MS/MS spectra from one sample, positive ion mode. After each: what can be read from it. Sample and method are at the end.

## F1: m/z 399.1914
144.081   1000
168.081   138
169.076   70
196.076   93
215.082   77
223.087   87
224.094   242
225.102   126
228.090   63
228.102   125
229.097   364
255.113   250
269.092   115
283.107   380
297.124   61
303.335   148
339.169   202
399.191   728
Peaks explained: 283.107 C16H15N2O3+, 229.097 C13H13N2O2+, 144.081 C10H10N+. Likely formula C22H26N2O5 ([M+H]+, ion C22H27N2O5+). Likely class: Indoles and derivatives. Estimated probability 0.91. RT = 4.1 min

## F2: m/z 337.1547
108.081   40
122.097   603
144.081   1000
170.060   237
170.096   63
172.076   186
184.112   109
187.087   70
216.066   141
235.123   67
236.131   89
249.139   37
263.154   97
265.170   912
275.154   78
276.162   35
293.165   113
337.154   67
Assigned ions: 265.170 C18H21N2+, 216.066 C12H10NO3+, 172.076 C11H10NO+, 170.060 C11H8NO+, 144.081 C10H10N+, 122.097 C8H12N+. Likely formula C20H20N2O3 ([M+H]+, ion C20H21N2O3+). Estimated probability 0.73. RT = 4.2 min

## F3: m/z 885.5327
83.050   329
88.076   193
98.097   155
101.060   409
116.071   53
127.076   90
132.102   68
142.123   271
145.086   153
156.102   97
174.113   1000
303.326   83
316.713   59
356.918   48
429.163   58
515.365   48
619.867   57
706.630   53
Fragment formulas: 174.113 C8H16NO3+, 101.060 C5H9O2+, 83.050 C5H7O+. Likely formula C45H76N2O15 ([M+H]+, ion C45H77N2O15+). Estimated probability 0.98. RT = 4.2 min.
Ranked candidates for C45H76N2O15 [M+H]+: spiramycin II, COC1C(OC(C)=O)CC(=O)OC(C)CC=CC=CC(OC2CCC(N(C)C)C(C)O2)C(C)CC(CC=O)C1OC1OC(C)C(OC2CC(C)(O)C(O)C(C)O2)C(N(C)C)C1O, p=0.50 | COC1C(O)CC(=O)OC(C)CC=CC=CC(OC2CCC(N(C)C)C(C)O2)C(C)CC(CC=O)C1OC1OC(C)C(OC2CC(C)(O)C(O)C(C)O2)C(N(C)C)C1OC(C)=O, p=0.08 | something else, p=0.42

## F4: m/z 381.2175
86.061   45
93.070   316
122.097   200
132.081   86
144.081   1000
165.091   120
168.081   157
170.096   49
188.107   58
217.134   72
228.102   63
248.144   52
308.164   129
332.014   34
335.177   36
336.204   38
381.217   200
Fragments: 308.164 C20H22NO2+, 168.081 C12H10N+, 165.091 C10H13O2+, 144.081 C10H10N+, 122.097 C8H12N+, 93.070 C7H9+. Likely formula C23H28N2O3 ([M+H]+, ion C23H29N2O3+). Estimated probability 0.96. RT = 4.6 min

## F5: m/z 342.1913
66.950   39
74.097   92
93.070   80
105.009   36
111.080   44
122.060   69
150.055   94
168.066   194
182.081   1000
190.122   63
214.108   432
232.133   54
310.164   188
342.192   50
Fragments: 310.164 C16H24NO5+, 214.108 C10H16NO4+, 182.081 C9H12NO3+, 168.066 C8H10NO3+. Composition C17H28NO6+; not identified further. Estimated probability 0.98. RT = 4.7 min

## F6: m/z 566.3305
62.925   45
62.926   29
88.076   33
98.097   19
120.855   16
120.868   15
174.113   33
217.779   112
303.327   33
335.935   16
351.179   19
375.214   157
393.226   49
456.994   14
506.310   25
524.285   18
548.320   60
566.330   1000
Assigned ions: 548.320 C28H47NNaO8+, 393.226 C20H34NaO6+, 375.214 C20H32NaO5+, 174.113 C8H16NO3+. Composition C28H49NNaO9+; not identified further. Estimated probability 0.92. RT = 4.8 min

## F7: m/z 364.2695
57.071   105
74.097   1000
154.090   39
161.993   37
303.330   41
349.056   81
Peaks explained: 74.097 C4H12N+, 57.071 C4H9+. Composition C18H38NO6+; not identified further. Estimated probability 0.95. RT = 4.8 min

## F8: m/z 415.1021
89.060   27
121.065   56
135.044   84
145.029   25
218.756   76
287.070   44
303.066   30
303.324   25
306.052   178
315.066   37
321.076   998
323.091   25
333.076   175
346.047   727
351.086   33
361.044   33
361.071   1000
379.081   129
Composition C21H19O9+; not identified further. Likely class: Naphthacenes. Estimated probability 0.99. RT = 4.8 min

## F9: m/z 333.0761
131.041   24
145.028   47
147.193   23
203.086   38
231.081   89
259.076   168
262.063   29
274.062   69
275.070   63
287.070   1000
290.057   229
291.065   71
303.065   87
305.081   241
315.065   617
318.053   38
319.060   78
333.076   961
Fragment formulas: 315.065 C20H11O4+, 305.081 C19H13O4+, 287.070 C19H11O3+. Composition C20H13O5+; not identified further. Estimated probability 1.00. RT = 4.8 min

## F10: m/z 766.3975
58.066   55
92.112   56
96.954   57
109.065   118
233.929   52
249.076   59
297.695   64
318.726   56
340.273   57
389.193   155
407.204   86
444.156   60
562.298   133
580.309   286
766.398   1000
Fragments: 580.309 C28H47NNaO10+, 562.298 C28H45NNaO9+. Likely formula C37H61NO14 ([M+Na]+, ion C37H61NNaO14+). Likely class: Organooxygen compounds. Estimated probability 0.93. RT = 5.0 min.
Ranked candidates for C37H61NO14 [M+Na]+: Leucomycin A9, COC1C(O)CC(=O)OC(C)CC=CC=CC(O)C(C)CC(CC=O)C1OC1OC(C)C(OC2CC(C)(O)C(OC(C)=O)C(C)O2)C(N(C)C)C1O, p=0.50 | COC1C(O)CC(=O)OC(C)CC=CC=CC(O)C(C)CC(CC=O)C1OC1OC(C)C(OC2CC(C)(OC(C)=O)C(O)C(C)O2)C(N(C)C)C1O, p=0.07 | COC1C(OC(C)=O)CC(=O)OC(C)CC=CC=CC(O)C(C)CC(CC=O)C1OC1OC(C)C(OC2CC(C)(O)C(O)C(C)O2)C(N(C)C)C1O, p=0.05 | something else, p=0.38

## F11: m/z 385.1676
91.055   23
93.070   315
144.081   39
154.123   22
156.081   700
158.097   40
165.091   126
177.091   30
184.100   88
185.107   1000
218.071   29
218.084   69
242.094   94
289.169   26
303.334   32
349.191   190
Tentative composition C22H26ClN2O2+. Estimated probability 0.50. RT = 5.1 min

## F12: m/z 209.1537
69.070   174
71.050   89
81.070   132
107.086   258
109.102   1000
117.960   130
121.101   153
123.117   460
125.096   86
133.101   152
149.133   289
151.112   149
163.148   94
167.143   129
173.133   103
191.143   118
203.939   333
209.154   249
Peaks explained: 149.133 C11H17+, 123.117 C9H15+, 109.102 C8H13+, 107.086 C8H11+. Composition C13H21O2+; not identified further. Estimated probability 1.00. RT = 5.5 min

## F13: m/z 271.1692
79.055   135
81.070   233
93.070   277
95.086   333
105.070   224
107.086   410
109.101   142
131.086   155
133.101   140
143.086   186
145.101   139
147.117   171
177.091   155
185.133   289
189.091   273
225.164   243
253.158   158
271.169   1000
Peaks explained: 107.086 C8H11+, 95.086 C7H11+. Composition C18H23O2+; not identified further. Estimated probability 1.00. RT = 5.7 min

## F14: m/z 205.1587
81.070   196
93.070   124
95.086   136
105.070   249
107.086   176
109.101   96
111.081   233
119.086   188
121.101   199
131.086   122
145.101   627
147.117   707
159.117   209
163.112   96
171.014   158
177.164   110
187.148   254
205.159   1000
Main product ions: 187.148 C14H19+, 147.117 C11H15+, 145.101 C11H13+, 105.070 C8H9+. Composition C14H21O+; not identified further. Estimated probability 1.00. RT = 5.7 min

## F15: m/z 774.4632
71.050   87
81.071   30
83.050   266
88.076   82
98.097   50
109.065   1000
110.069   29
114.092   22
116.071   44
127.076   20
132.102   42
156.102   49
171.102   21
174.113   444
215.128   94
Main product ions: 215.128 C11H19O4+, 174.113 C8H16NO3+, 109.065 C7H9O+, 83.050 C5H7O+. Composition C39H68NO14+; not identified further. Estimated probability 0.97. RT = 5.7 min

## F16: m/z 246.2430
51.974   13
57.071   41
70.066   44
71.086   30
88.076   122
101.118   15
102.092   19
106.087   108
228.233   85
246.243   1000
Fragments: 228.233 C14H30NO+, 57.071 C4H9+. Composition C14H32NO2+; not identified further. Estimated probability 1.00. RT = 5.7 min

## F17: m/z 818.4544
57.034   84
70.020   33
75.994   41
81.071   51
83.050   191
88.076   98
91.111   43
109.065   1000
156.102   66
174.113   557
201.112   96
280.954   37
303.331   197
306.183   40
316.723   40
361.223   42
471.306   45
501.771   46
Assigned ions: 201.112 C10H17O4+, 174.113 C8H16NO3+, 109.065 C7H9O+, 88.076 C4H10NO+, 83.050 C5H7O+, 57.034 C3H5O+. Likely formula C40H67NO16 ([M+H]+, ion C40H68NO16+). Estimated probability 0.96. RT = 5.7 min

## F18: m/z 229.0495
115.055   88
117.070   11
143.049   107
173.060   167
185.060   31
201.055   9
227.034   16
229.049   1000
Fragment formulas: 185.060 C12H9O2+, 173.060 C11H9O2+, 143.049 C10H7O+, 115.055 C9H7+. Composition C13H9O4+; not identified further. Estimated probability 1.00. RT = 5.8 min

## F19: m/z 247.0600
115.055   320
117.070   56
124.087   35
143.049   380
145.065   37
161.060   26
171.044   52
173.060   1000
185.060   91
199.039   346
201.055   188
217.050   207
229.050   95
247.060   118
Fragment formulas: 217.050 C12H9O4+, 201.055 C12H9O3+, 199.039 C12H7O3+, 173.060 C11H9O2+, 143.049 C10H7O+, 115.055 C9H7+. Likely formula C13H10O5 ([M+H]+, ion C13H11O5+). Estimated probability 0.93. RT = 5.9 min.
Ranked candidates for C13H10O5 [M+H]+: O=C1OCC2C(=O)c3cc4c(cc3CC12)OCO4, p=0.41 | O=C1OCC2C3OC(c4cc5c(cc43)OCO5)C12, p=0.14 | O=C1OCCC12Cc1cc3c(cc1C2=O)OCO3, p=0.03 | something else, p=0.42

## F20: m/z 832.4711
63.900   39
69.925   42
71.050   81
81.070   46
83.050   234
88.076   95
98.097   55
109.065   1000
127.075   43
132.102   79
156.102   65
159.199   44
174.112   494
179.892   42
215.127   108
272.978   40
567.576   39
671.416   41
Peaks explained: 215.127 C11H19O4+, 174.112 C8H16NO3+, 109.065 C7H9O+, 83.050 C5H7O+. Likely formula C41H69NO16 ([M+H]+, ion C41H70NO16+). Estimated probability 0.98. RT = 6.1 min

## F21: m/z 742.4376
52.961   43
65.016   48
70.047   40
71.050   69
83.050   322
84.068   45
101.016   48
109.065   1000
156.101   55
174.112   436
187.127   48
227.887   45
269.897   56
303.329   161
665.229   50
Likely formula C38H63NO13 ([M+H]+, ion C38H64NO13+). Estimated probability 0.94. RT = 6.1 min.
Ranked candidates for C38H63NO13 [M+H]+: CCCC(=O)OC1C(C)OC(OC2C(C)OC(OC3C(CC=O)CC(C)CC=CC=CCC(C)OC(=O)CC(O)C3O)C(O)C2N(C)C)CC1(C)O (in silico), p=0.13 | something else, p=0.87

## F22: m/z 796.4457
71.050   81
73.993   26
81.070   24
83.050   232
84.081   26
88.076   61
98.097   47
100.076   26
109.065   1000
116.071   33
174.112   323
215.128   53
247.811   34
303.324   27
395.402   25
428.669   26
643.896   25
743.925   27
Fragment formulas: 174.112 C8H16NO3+, 109.065 C7H9O+, 83.050 C5H7O+. Composition C41H66NO14+; not identified further. Estimated probability 0.99. RT = 6.2 min

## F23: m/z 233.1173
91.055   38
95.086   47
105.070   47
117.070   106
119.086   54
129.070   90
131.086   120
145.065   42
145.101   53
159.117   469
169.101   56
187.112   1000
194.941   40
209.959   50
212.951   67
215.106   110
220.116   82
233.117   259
Peaks explained: 187.112 C13H15O+, 159.117 C12H15+, 131.086 C10H11+. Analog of Arglabin (C=C1C(=O)OC2C1CCC1(C)OC13CC=C(C)C23); mass difference -14.0157, -CH2. Ion C14H17O3+, neutral C14H16O3. Reads as one CH2 fewer (demethylated form or lower homolog). The formula is firmer than the structure. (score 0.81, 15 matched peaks). RT = 6.5 min

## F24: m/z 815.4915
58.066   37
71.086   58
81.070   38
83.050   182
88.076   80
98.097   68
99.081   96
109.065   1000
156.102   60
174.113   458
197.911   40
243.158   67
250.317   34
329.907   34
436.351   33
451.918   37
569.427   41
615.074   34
Assigned ions: 174.113 C8H16NO3+, 109.065 C7H9O+, 99.081 C6H11O+, 83.050 C5H7O+. Composition C41H71N2O14+; not identified further. Estimated probability 0.96. RT = 6.8 min

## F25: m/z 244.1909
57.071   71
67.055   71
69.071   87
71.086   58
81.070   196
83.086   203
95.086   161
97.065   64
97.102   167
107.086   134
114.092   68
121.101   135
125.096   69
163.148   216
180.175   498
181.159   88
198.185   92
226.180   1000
Fragment formulas: 226.180 C13H24NO2+, 180.175 C12H22N+, 163.148 C12H19+, 97.102 C7H13+, 83.086 C6H11+, 81.070 C6H9+. Likely formula C13H25NO3 ([M+H]+, ion C13H26NO3+). Estimated probability 0.97. RT = 6.8 min.
Ranked candidates for C13H25NO3 [M+H]+: 13-amino-13-oxotridecanoic acid, NC(=O)CCCCCCCCCCCC(=O)O (in silico), p=0.21 | something else, p=0.79

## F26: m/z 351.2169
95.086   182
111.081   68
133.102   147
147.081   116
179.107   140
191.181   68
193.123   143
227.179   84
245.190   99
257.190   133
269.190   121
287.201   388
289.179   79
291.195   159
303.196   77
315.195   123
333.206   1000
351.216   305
Composition C20H31O5+; not identified further. Estimated probability 1.00. RT = 6.8 min

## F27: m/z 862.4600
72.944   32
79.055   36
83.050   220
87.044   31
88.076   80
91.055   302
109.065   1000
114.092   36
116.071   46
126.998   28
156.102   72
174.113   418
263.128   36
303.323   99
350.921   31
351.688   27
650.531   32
Assigned ions: 174.113 C8H16NO3+, 156.102 C8H14NO2+, 109.065 C7H9O+, 91.055 C7H7+, 88.076 C4H10NO+, 83.050 C5H7O+. Likely formula C45H67NO15 ([M+H]+, ion C45H68NO15+). Estimated probability 0.95. RT = 6.8 min.
Ranked candidates for C45H67NO15 [M+H]+: CCC(=O)OC1C(C)OC(OC2C(C)OC(OC3C(CC=O)CC(C)C(O)C=CC=CCC(C)OC(=O)CC(OC(=O)c4ccccc4)C3OC)C(O)C2N(C)C)CC1(C)O, p=0.30 | COC1C(OC(C)=O)CC(=O)OC(C)CC=CC=CC(O)C(C)CC(CC=O)C1OC1OC(C)C(OC2CC(C)(O)C(OC(=O)Cc3ccccc3)C(C)O2)C(N(C)C)C1O (in silico), p=0.09 | something else, p=0.61

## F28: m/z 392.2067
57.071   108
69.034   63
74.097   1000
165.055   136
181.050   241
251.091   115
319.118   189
Peaks explained: 319.118 C17H19O6+, 181.050 C9H9O4+, 165.055 C9H9O3+. The ion is best explained as C21H30NO6+. RT = 6.9 min

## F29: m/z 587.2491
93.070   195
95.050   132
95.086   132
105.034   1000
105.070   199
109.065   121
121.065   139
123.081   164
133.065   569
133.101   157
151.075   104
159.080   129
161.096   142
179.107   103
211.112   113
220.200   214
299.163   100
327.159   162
Fragment formulas: 133.065 C9H9O+, 105.034 C7H5O+. Formula C31H38O11, ion [M+H]+. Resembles Baccatin III (CC(=O)OC1=C2C(C)C(O)CC(O)(C(OC(=O)c3ccccc3)C3C4(OC(C)=O)COC4CC(O)C3(C)C1=O)C2(C)C) but not peak for peak; possibly an isomer. RT = 7.1 min

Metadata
Instrument: Q Exactive HF
Preparation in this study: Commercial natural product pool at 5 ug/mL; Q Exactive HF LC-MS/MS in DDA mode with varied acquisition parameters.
This injection: method: DDA, MS2 resolution 30K; material: commercial natural products pool; dose: 5 ug/mL
Project: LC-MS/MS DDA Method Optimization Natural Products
Keywords: Natural compounds, Parameters, DDA
